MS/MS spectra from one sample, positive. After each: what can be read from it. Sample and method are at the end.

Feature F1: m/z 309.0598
pk 71.0131 28 "C3H3O2+"
pk 83.0129 43 "C4H3O2+"
pk 111.0441 39 "C6H7O2+ loss of C8H6O6"
pk 193.0496 44 "C10H9O4+ loss of C4H4O4"
pk 199.0237 93 "C8H7O6+ loss of C6H6O2"
pk 207.0653 33 "C11H11O4+ loss of C3H2O4"
pk 221.0447 62 "C11H9O5+ loss of C3H4O3"
pk 235.0601 80 "C12H11O5+ loss of C2H2O3"
pk 239.0551 100 "C11H11O6+ loss of C3H2O2"
pk 309.0601 96 "C14H13O8+ (precursor)"
Annotation: Best ion formula, uncertain: C14H13O8+. (p = 0.78). Elutes at 9.4 min.

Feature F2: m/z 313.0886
pk 99.0441 21 "C5H7O2+"
pk 123.0417 1 "C5H8NaO2+ loss of C7H10O6"
pk 123.0803 1
pk 155.0315 23 "C5H8NaO4+ loss of C7H10O4"
pk 159.0654 28 "C7H11O4+ loss of C5H7NaO4"
pk 181.0473 21 "C7H10NaO4+ loss of C5H8O4"
pk 181.0829 2 "C8H14NaO3+ loss of C4H4O5"
pk 251.0698 2
pk 294.2782 2
pk 313.0887 100 "C12H18NaO8+ (precursor)"
Annotation: Likely formula C12H18O8 ([M+Na]+, ion C12H18NaO8+). (p = 0.99). Elutes at 9.5 min.
Candidates for C12H18O8 [M+Na]+, with the chance of each: COC(=O)CCC(=O)OCCOC(=O)CCC(=O)OC: 17%; 2-(2-acetyloxypropanoyloxy)ethyl 2-acetyloxypropanoate, CC(=O)OC(C)C(=O)OCCOC(=O)C(C)OC(C)=O: 11%; 2,3-diacetyloxypropyl 2-acetyloxypropanoate, CC(=O)OCC(COC(=O)C(C)OC(C)=O)OC(C)=O: 10%; 2-(3-acetyloxypropanoyloxy)ethyl 3-acetyloxypropanoate, CC(=O)OCCC(=O)OCCOC(=O)CCOC(C)=O: 9%; not listed: 53%

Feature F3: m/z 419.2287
pk 72.0810 100 "C4H10N+"
pk 129.1022 12 "C6H13N2O+"
pk 136.0757 51 "C8H10NO+"
pk 157.0972 7 "C7H13N2O2+"
pk 171.1492 6 "C9H19N2O+"
pk 221.0922 18 "C11H13N2O3+ loss of C10H18N2O2"
pk 235.1440 14 "C13H19N2O2+ loss of C8H12N2O3"
pk 256.1655 5 "C12H22N3O3+ loss of C9H9NO2"
pk 263.1386 9 "C14H19N2O3+ loss of C7H12N2O2"
pk 320.1602 17 "C16H22N3O4+ loss of C5H9NO"
Annotation: Likely formula C21H30N4O5 ([M+H]+, ion C21H31N4O5+). Likely class: Carboxylic acids and derivatives. (p = 0.97). Elutes at 9.5 min.
Candidates for C21H30N4O5 [M+H]+, with the chance of each: CC(C)C1NC(=O)CNC(=O)C(Cc2ccc(O)cc2)NC(=O)C(C(C)C)NC1=O (in silico): 17%; CC(C)C1NC(=O)C(Cc2ccc(O)cc2)NC(=O)CNC(=O)C(C(C)C)NC1=O (in silico): 7%; not listed: 76%

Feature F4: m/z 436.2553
pk 72.0810 100 "C4H10N+"
pk 129.1022 17 "C6H13N2O+"
pk 136.0757 57 "C8H10NO+"
pk 171.1491 10 "C9H19N2O+"
pk 221.0920 18 "C11H13N2O3+"
pk 235.1439 19 "C13H19N2O2+"
pk 256.1652 17 "C12H22N3O3+ loss of C9H12N2O2"
pk 263.1388 14 "C14H19N2O3+ loss of C7H15N3O2"
pk 320.1602 36 "C16H22N3O4+ loss of C5H12N2O"
pk 391.2340 22 "C20H31N4O4+ loss of CH3NO"
Annotation: Likely formula C21H30N4O5 ([M+NH4]+, ion C21H34N5O5+). (p = 0.91). Elutes at 9.5 min.
Candidates for C21H30N4O5 [M+NH4]+, with the chance of each: CC(C)C1NC(=O)CNC(=O)C(Cc2ccc(O)cc2)NC(=O)C(C(C)C)NC1=O (in silico): 17%; CC(C)C1NC(=O)C(Cc2ccc(O)cc2)NC(=O)CNC(=O)C(C(C)C)NC1=O (in silico): 4%; not listed: 79%

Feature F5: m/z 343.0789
pk 151.0368 7 "C6H8NaO3+ loss of C10H8O4"
pk 193.0471 3 "C8H10NaO4+ loss of C8H6O3"
pk 215.0316 2 "C10H8NaO4+ loss of C6H8O3"
pk 237.0388 1 "C11H9O6+ loss of C5H7NaO"
pk 253.0469 3 "C13H10NaO4+ loss of C3H6O3"
pk 297.0729 11 "C15H14NaO5+ loss of CH2O2"
pk 299.0883 1 "C15H16NaO5+ loss of CO2"
pk 315.0837 1 "C15H16NaO6+ loss of CO"
pk 325.0683 19 "C16H14NaO6+ loss of H2O"
pk 343.0791 100 "C16H16NaO7+ (precursor)"
Annotation: Likely formula C16H16O7 ([M+Na]+, ion C16H16NaO7+). (p = 0.79). Elutes at 9.6 min.

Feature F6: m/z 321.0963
pk 125.0597 28 "C7H9O2+ loss of C9H8O5"
pk 153.0182 78 "C7H5O4+ loss of C9H12O3"
pk 171.0290 27 "C7H7O5+ loss of C9H10O2"
pk 185.0597 24 "C12H9O2+ loss of C4H8O5"
pk 193.0496 19 "C10H9O4+ loss of C6H8O3"
pk 213.0546 18 "C13H9O3+ loss of C3H8O4"
pk 215.0546 40 "C9H11O6+ loss of C7H6O"
pk 231.0652 34 "C13H11O4+ loss of C3H6O3"
pk 259.0598 100 "C14H11O5+ loss of C2H6O2"
pk 303.0857 24 "C16H15O6+ loss of H2O"
Annotation: Ion formula C16H17O7+; adduct and structure open. (p = 0.99). Elutes at 9.6 min.

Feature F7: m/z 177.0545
pk 81.0700 15
pk 91.0543 5 "C7H7+ loss of C3H2O3"
pk 93.0699 7 "C7H9+ loss of C3O3"
pk 95.0492 4
pk 103.0542 11 "C8H7+ loss of C2H2O3"
pk 107.0492 9 "C7H7O+ loss of C3H2O2"
pk 121.0648 22 "C8H9O+ loss of C2O2"
pk 131.0492 5 "C9H7O+ loss of CH2O2"
pk 149.0598 100 "C9H9O2+ loss of CO"
pk 177.0547 33 "C10H9O3+ (precursor)"
Annotation: Ion formula C10H9O3+; adduct and structure open. (p = 1.00). Elutes at 9.6 min.

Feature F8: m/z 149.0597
pk 81.0700 11
pk 91.0542 7 "C7H7+ loss of C2H2O2"
pk 93.0699 9 "C7H9+ loss of C2O2"
pk 95.0492 4 "C6H7O+ loss of C3H2O"
pk 103.0542 10 "C8H7+ loss of CH2O2"
pk 121.0648 21 "C8H9O+ loss of CO"
pk 126.0150 4
pk 131.0491 4 "C9H7O+ loss of H2O"
pk 135.0202 13
pk 149.0598 100 "C9H9O2+ (precursor)"
Annotation: Ion formula C9H9O2+; adduct and structure open. (p = 1.00) Possibly an in-source product of F7. Elutes at 9.6 min.

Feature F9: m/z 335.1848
pk 93.0699 9 "C7H9+"
pk 95.0856 14 "C7H11+"
pk 105.0700 11 "C8H9+"
pk 107.0856 21 "C8H11+"
pk 125.0961 22 "C8H13O+"
pk 149.0962 9 "C10H13O+ loss of C9H14O4"
pk 151.0755 78 "C9H11O2+ loss of C10H16O3"
pk 197.0808 11 "C10H13O4+ loss of C9H14O"
pk 289.1794 81 "C18H25O3+ loss of CH2O2"
pk 335.1848 100 "C19H27O5+ (precursor)"
Annotation: Ion formula C19H27O5+; adduct and structure open. (p = 0.99). Elutes at 9.6 min.

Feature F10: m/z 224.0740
pk 93.0699 4 "C7H9+ loss of C4H5NO2S"
pk 155.9747 6
pk 176.0707 11 "C10H10NO2+ loss of CH4S"
pk 182.0272 6 "C8H8NO2S+ loss of C3H6"
pk 190.0864 10 "C11H12NO2+ loss of H2S"
pk 191.0942 12 "C11H13NO2+•"
pk 206.0637 4 "C11H12NOS+ loss of H2O"
pk 208.0430 4 "C10H10NO2S+ loss of CH4"
pk 209.0506 61 "C10H11NO2S+•"
pk 224.0742 100 "C11H14NO2S+ (precursor)"
Annotation: Likely formula C11H13NO2S ([M+H]+, ion C11H14NO2S+). (p = 0.76). Elutes at 9.6 min.

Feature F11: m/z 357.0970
pk 107.0492 33 "C7H7O+"
pk 121.0285 32 "C7H5O2+"
pk 131.0492 33 "C9H7O+"
pk 203.0339 34 "C11H7O4+ loss of C8H10O3"
pk 223.0756 76 "C15H11O2+ loss of C4H6O5"
pk 224.0834 26 "C15H12O2+•"
pk 235.0755 36 "C16H11O2+ loss of C3H6O5"
pk 251.0704 100 "C16H11O3+ loss of C3H6O4"
pk 279.0648 34 "C17H11O4+ loss of C2H6O3"
pk 297.0752 51
Annotation: Neutral formula C19H16O7 ([M+H]+); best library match Butyrolactone II, SMILES COC(=O)C1(Cc2ccc(O)cc2)OC(=O)C(O)=C1c1ccc(O)cc1. The isomer COC(=O)C1(Cc2ccc(O)cc2)OC(=O)C(=O)C1c1ccc(O)cc1 fits about as well. (Fatty Acyls). Elutes at 9.7 min.

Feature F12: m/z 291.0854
pk 127.0390 16 "C6H7O3+ loss of C9H8O3"
pk 139.0390 65 "C7H7O3+ loss of C8H8O3"
pk 153.0547 100 "C8H9O3+ loss of C7H6O3"
pk 185.0446 23 "C8H9O5+ loss of C7H6O"
pk 203.0702 10 "C12H11O3+ loss of C3H4O3"
pk 205.0498 11 "C11H9O4+ loss of C4H6O2"
pk 245.0805 22 "C14H13O4+ loss of CH2O2"
pk 251.0551 14 "C12H11O6+ loss of C3H4"
pk 273.0756 11 "C15H13O5+ loss of H2O"
pk 291.0864 25 "C15H15O6+ (precursor)"
Annotation: Likely formula C15H14O6 ([M+H]+, ion C15H15O6+). (p = 0.81). Elutes at 9.7 min.

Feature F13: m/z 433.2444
pk 72.0811 93 "C4H10N+"
pk 136.0757 100 "C8H10NO+"
pk 143.1180 16 "C7H15N2O+"
pk 171.1130 16 "C8H15N2O2+"
pk 171.1493 15 "C9H19N2O+"
pk 207.1130 33 "C11H15N2O2+"
pk 235.1077 45 "C12H15N2O3+ loss of C10H18N2O2"
pk 235.1440 21 "C13H19N2O2+ loss of C9H14N2O3"
pk 263.1390 18 "C14H19N2O3+ loss of C8H14N2O2"
pk 334.1760 21 "C17H24N3O4+ loss of C5H9NO"
Annotation: Likely formula C22H32N4O5 ([M+H]+, ion C22H33N4O5+). Likely class: Carboxylic acids and derivatives. (p = 0.97). Elutes at 9.8 min.
Candidates for C22H32N4O5 [M+H]+, with the chance of each: CC1NC(=O)C(Cc2ccc(O)cc2)NC(=O)C(C(C)C)NC(=O)C(C(C)C)NC1=O (in silico): 9%; CC1NC(=O)C(C(C)C)NC(=O)C(C(C)C)NC(=O)C(Cc2ccc(O)cc2)NC1=O (in silico): 8%; not listed: 83%

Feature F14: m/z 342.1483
pk 86.0060 10 "C3H4NS+"
pk 98.0601 11 "C5H8NO+"
pk 114.0373 9 "C5H8NS+"
pk 140.0530 13 "C7H10NS+"
pk 160.0428 12 "C6H10NO2S+ loss of C9H14N2O2"
pk 183.0588 100 "C8H11N2OS+ loss of C7H13NO3"
pk 279.1157 16 "C14H19N2O2S+ loss of CH5NO2"
pk 296.1424 18 "C14H22N3O2S+ loss of CH2O2"
pk 325.1216 91 "C15H21N2O4S+ loss of NH3"
pk 342.1484 28 "C15H24N3O4S+ (precursor)"
Annotation: Likely formula C15H23N3O4S ([M+H]+, ion C15H24N3O4S+). Likely class: Carboxylic acids and derivatives. (p = 0.97). Elutes at 9.8 min.

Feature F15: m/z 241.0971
pk 109.1013 2
pk 121.1011 3
pk 167.0604 8 "C11H7N2+ loss of C3H6O2"
pk 169.0759 6 "C11H9N2+ loss of C3H4O2"
pk 185.0710 35 "C11H9N2O+ loss of C3H4O"
pk 193.0759 6 "C13H9N2+ loss of CH4O2"
pk 211.0867 100 "C13H11N2O+ loss of CH2O"
pk 213.0661 6 "C12H9N2O2+ loss of C2H4"
pk 223.0868 56 "C14H11N2O+ loss of H2O"
pk 241.0974 93 "C14H13N2O2+ (precursor)"
Annotation: Likely formula C14H12N2O2 ([M+H]+, ion C14H13N2O2+). (p = 1.00). Elutes at 9.9 min.
Candidates for C14H12N2O2 [M+H]+, with the chance of each: 3-hydroxy-1-(9H-pyrido[3,4-b]indol-1-yl)propan-1-one, O=C(CCO)c1nccc2c1[nH]c1ccccc12 (in silico): 21%; not listed: 79%

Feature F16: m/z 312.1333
pk 129.0698 5 "C10H9+ loss of C7H9N3O3"
pk 146.0601 13 "C9H8NO+ loss of C8H10N2O2"
pk 156.0809 48 "C11H10N+ loss of C6H8N2O3"
pk 168.0807 6 "C12H10N+ loss of C5H8N2O3"
pk 188.0705 16 "C11H10NO2+ loss of C6H8N2O"
pk 194.0965 9 "C14H12N+ loss of C3H6N2O3"
pk 223.0869 5 "C14H11N2O+ loss of C3H7NO2"
pk 266.1287 5 "C16H16N3O+ loss of CH2O2"
pk 295.1072 95 "C17H15N2O3+ loss of NH3"
pk 312.1336 100 "C17H18N3O3+ (precursor)"
Annotation: Ion formula C17H18N3O3+; adduct and structure open. (p = 0.99). Elutes at 9.9 min.

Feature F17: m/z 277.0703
pk 85.0285 16 "C4H5O2+ loss of C10H8O4"
pk 97.0648 8 "C6H9O+ loss of C8H4O5"
pk 123.0441 7 "C7H7O2+ loss of C7H6O4"
pk 125.0598 17 "C7H9O2+ loss of C7H4O4"
pk 165.0547 6 "C9H9O3+ loss of C5H4O3"
pk 171.0289 100 "C7H7O5+ loss of C7H6O"
pk 175.0391 6 "C10H7O3+ loss of C4H6O3"
pk 193.0497 8 "C10H9O4+ loss of C4H4O2"
pk 231.0654 41 "C13H11O4+ loss of CH2O2"
pk 259.0599 44 "C14H11O5+ loss of H2O"
Annotation: Likely formula C14H12O6 ([M+H]+, ion C14H13O6+). (p = 0.82). Elutes at 10.0 min.
Candidates for C14H12O6 [M+H]+, with the chance of each: CC1=CC(=O)C(=C(C)c2c(O)cc(C)oc2=O)C(=O)O1: 24%; not listed: 76%

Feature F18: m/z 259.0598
pk 91.0543 13 "C7H7+ loss of C7H4O5"
pk 97.0649 19
pk 119.0492 14 "C8H7O+ loss of C6H4O4"
pk 137.0234 15 "C7H5O3+ loss of C7H6O2"
pk 163.0392 15 "C9H7O3+ loss of C5H4O2"
pk 175.0754 13 "C11H11O2+ loss of C3O3"
pk 203.0703 21 "C12H11O3+ loss of C2O2"
pk 215.0705 12 "C13H11O3+ loss of CO2"
pk 231.0653 100 "C13H11O4+ loss of CO"
pk 259.0597 49 "C14H11O5+ (precursor)"
Annotation: Ion formula C14H11O5+; adduct and structure open. (p = 0.98). Elutes at 10.0 min.

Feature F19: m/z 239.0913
pk 105.0699 5 "C8H9+ loss of C4H6O5"
pk 133.0648 30 "C9H9O+ loss of C3H6O4"
pk 160.0519 6
pk 161.0598 14 "C10H9O2+ loss of C2H6O3"
pk 188.0467 6
pk 189.0547 5 "C11H9O3+ loss of CH6O2"
pk 193.0859 37 "C11H13O3+ loss of CH2O2"
pk 206.0573 4
pk 221.0810 100 "C12H13O4+ loss of H2O"
pk 239.0913 41 "C12H15O5+ (precursor)"
Annotation: Likely formula C12H14O5 ([M+H]+, ion C12H15O5+). (p = 0.98). Elutes at 10.1 min.
Candidates for C12H14O5 [M+H]+, with the chance of each: COc1cc2c(c(O)c1OC)C(=O)OC(C)C2: 17%; COc1cc2c(c(OC)c1O)C(=O)OC(C)C2 (in silico): 7%; not listed: 76%

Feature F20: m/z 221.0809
pk 105.0697 23 "C8H9+ loss of C4H4O4"
pk 118.0417 9 "C8H6O+•"
pk 133.0648 77 "C9H9O+ loss of C3H4O3"
pk 160.0519 18 "C10H8O2+•"
pk 161.0597 34 "C10H9O2+ loss of C2H4O2"
pk 175.0280 19
pk 188.0469 17 "C11H8O3+•"
pk 189.0551 10 "C11H9O3+ loss of CH4O"
pk 193.0859 70 "C11H13O3+ loss of CO"
pk 221.0806 100 "C12H13O4+ (precursor)"
Annotation: Ion formula C12H13O4+; adduct and structure open. (p = 1.00) Possibly an in-source product of F19. Elutes at 10.2 min.

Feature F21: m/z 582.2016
pk 106.0651 79 "C7H8N+"
pk 145.0761 30 "C9H9N2+"
pk 160.0427 28 "C6H10NO2S+"
pk 200.0373 26 "C8H10NO3S+"
pk 201.0659 100
pk 219.0767 69 "C11H11N2O3+"
pk 249.0904 43
pk 306.1233 52
pk 333.0898 22 "C16H17N2O4S+"
pk 334.1186 58
Annotation: Likely formula C28H31N5O7S ([M+H]+, ion C28H32N5O7S+). Likely class: Carboxylic acids and derivatives. (p = 0.98). Elutes at 10.3 min.

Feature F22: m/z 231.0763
pk 103.0541 2
pk 157.0761 97 "C10H9N2+ loss of C2H2O3"
pk 185.0710 100 "C11H9N2O+ loss of CH2O2"
pk 187.0867 10 "C11H11N2O+ loss of CO2"
pk 213.0661 3
pk 231.0765 70 "C12H11N2O3+ (precursor)"
Annotation: Likely formula C12H10N2O3 ([M+H]+, ion C12H11N2O3+). (p = 0.84). Elutes at 10.4 min.
Candidates for C12H10N2O3 [M+H]+, with the chance of each: O=C1NC(C(=O)O)Cc2c[nH]c3cccc1c23: 9%; O=C1NC(C(=O)O)Cc2c1[nH]c1ccccc21: 9%; not listed: 82%

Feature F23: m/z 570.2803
pk 86.0964 23 "C5H12N+"
pk 112.0757 12 "C6H10NO+"
pk 120.9663 22
pk 160.0432 10
pk 199.1805 11
pk 227.1755 10
pk 312.2272 16
pk 447.2702 12
pk 527.2382 100 "C24H41NaO9P+ loss of C2H5N"
pk 570.2826 62 "C26H46NNaO9P+ (precursor)"
Annotation: Likely formula C26H46NO9P ([M+Na]+, ion C26H46NNaO9P+). (p = 0.91). Elutes at 10.4 min.
Candidates for C26H46NO9P [M+Na]+, with the chance of each: AKML D, CC1CCCC=CCCCCCCCCC(O)C(O)C2OC2C(OP(=O)(O)OCCN)CC=CC(=O)O1: 43%; not listed: 57%

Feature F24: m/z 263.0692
pk 100.0393 26 "C4H6NO2+ loss of C5H9NO3S"
pk 114.0372 22 "C5H8NS+ loss of C4H7NO5"
pk 128.0528 100 "C6H10NS+ loss of C3H5NO5"
pk 156.0477 25 "C7H10NOS+ loss of C2H5NO4"
pk 160.0427 68 "C6H10NO2S+ loss of C3H5NO3"
pk 174.0583 52 "C7H12NO2S+ loss of C2H3NO3"
pk 189.0692 28 "C7H13N2O2S+ loss of C2H2O3"
pk 217.0644 26 "C8H13N2O3S+ loss of CH2O2"
pk 245.0591 35 "C9H13N2O4S+ loss of H2O"
pk 263.0689 19 "C9H15N2O5S+ (precursor)"
Annotation: Likely formula C9H14N2O5S ([M+H]+, ion C9H15N2O5S+). (p = 0.94). Elutes at 10.6 min.
Candidates for C9H14N2O5S [M+H]+, with the chance of each: Penicilloic acid, CC1(C)SC(C(NC=O)C(=O)O)NC1C(=O)O: 41%; not listed: 59%

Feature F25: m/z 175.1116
pk 91.0543 10 "C7H7+ loss of C5H8O"
pk 105.0699 6 "C8H9+ loss of C4H6O"
pk 117.0698 4 "C9H9+ loss of C3H6O"
pk 119.0492 9 "C8H7O+ loss of C4H8"
pk 119.0856 6 "C9H11+ loss of C3H4O"
pk 121.0648 8 "C8H9O+ loss of C4H6"
pk 133.0648 31 "C9H9O+ loss of C3H6"
pk 137.0597 5
pk 157.1013 32 "C12H13+ loss of H2O"
pk 175.1119 100 "C12H15O+ (precursor)"
Annotation: Ion formula C12H15O+; adduct and structure open. (p = 1.00). Elutes at 10.7 min.

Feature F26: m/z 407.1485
pk 247.0754 24 "C17H11O2+ loss of C7H12O4"
pk 275.0700 36 "C18H11O3+ loss of C6H12O3"
pk 279.1011 37 "C18H15O3+ loss of C6H8O3"
pk 307.0956 100 "C19H15O4+ loss of C5H8O2"
pk 319.0601 12 "C19H11O5+ loss of C5H12O"
pk 331.1327 81 "C22H19O3+ loss of C2H4O3"
pk 357.1125 33 "C23H17O4+ loss of CH6O2"
pk 363.1596 18 "C23H23O4+ loss of CO2"
pk 375.1228 22 "C23H19O5+ loss of CH4O"
pk 389.1385 38 "C24H21O5+ loss of H2O"
Annotation: Likely formula C24H22O6 ([M+H]+, ion C24H23O6+). (p = 0.83). Elutes at 10.7 min.
Candidates for C24H24O7 [M+H-H2O]+, with the chance of each: Butyrolactone I, COC(=O)C1(Cc2ccc(O)c(CC=C(C)C)c2)OC(=O)C(O)=C1c1ccc(O)cc1: 12%; not listed: 88%

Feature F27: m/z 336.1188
pk 79.0545 7
pk 87.0264 15 "C4H7S+"
pk 91.0543 8 "C7H7+"
pk 106.0652 100 "C7H8N+"
pk 114.0372 79 "C5H8NS+"
pk 118.0650 8 "C8H8N+"
pk 128.0528 16 "C6H10NS+"
pk 160.0428 83 "C6H10NO2S+ loss of C10H9FN2"
pk 189.0691 9
pk 305.0947 8
Annotation: Formula C16H18FN3O2S ([M+H]+), rings plus double bonds: 9. No structure assigned. Elutes at 10.8 min.

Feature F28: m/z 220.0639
pk 75.0265 9 "C3H7S+ loss of C5H7NO4"
pk 87.0263 75 "C4H7S+ loss of C4H7NO4"
pk 88.0393 100 "C3H6NO2+ loss of C5H8O2S"
pk 100.0393 29 "C4H6NO2+ loss of C4H8O2S"
pk 115.0212 22 "C5H7OS+ loss of C3H7NO3"
pk 128.0528 17 "C6H10NS+ loss of C2H4O4"
pk 133.0317 21 "C5H9O2S+ loss of C3H5NO2"
pk 146.0447 26 "C5H8NO4+ loss of C3H6S"
pk 174.0583 95 "C7H12NO2S+ loss of CH2O2"
pk 220.0638 26 "C8H14NO4S+ (precursor)"
Annotation: Likely formula C8H13NO4S ([M+H]+, ion C8H14NO4S+). (p = 0.96). Elutes at 10.9 min.
Candidates for C8H13NO4S [M+H]+, with the chance of each: 2,5,5-trimethyl-1,3-thiazolidine-2,4-dicarboxylic acid, CC1(C(=O)O)NC(C(=O)O)C(C)(C)S1: 45%; CC1(C)SC(CC(=O)O)NC1C(=O)O: 6%; not listed: 49%

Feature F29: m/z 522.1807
pk 100.0393 13 "C4H6NO2+"
pk 106.0651 12 "C7H8N+"
pk 128.0529 53 "C6H10NS+"
pk 143.0605 47 "C9H7N2+"
pk 174.0584 93 "C7H12NO2S+"
pk 189.0660 47 "C10H9N2O2+"
pk 191.0849 43
pk 217.0610 77
pk 304.1076 100
pk 331.1190 14 "C19H15N4O2+ loss of C7H13NO3S"
Annotation: Likely formula C26H27N5O5S ([M+H]+, ion C26H28N5O5S+). (p = 0.91). Elutes at 10.9 min.

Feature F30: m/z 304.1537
pk 80.0496 8 "C5H6N+"
pk 91.0541 6 "C7H7+"
pk 115.0545 11 "C9H7+ loss of C8H15NO4"
pk 117.0700 100 "C9H9+ loss of C8H13NO4"
pk 145.0646 10 "C10H9O+ loss of C7H13NO3"
pk 173.0599 79 "C11H9O2+ loss of C6H13NO2"
pk 174.0918 3
pk 230.0821 6 "C13H12NO3+ loss of C4H10O"
pk 258.1491 7 "C16H20NO2+ loss of CH2O2"
pk 304.1537 14 "C17H22NO4+ (precursor)"
Annotation: Ion formula C17H22NO4+; adduct and structure open. Likely class: Carboxylic acids and derivatives. (p = 1.00). Elutes at 11.0 min.

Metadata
Source: Penicillium
Mass spectrometer: Q Exactive
Study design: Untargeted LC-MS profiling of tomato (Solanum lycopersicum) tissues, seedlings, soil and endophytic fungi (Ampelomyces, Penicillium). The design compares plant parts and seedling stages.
Sample metadata: extract: methanol-water (1:1); method: Scherzo column, positive ESI, Q Exactive; material: fungal Filtrate
Project: Tomato Endophyte Positive Mode
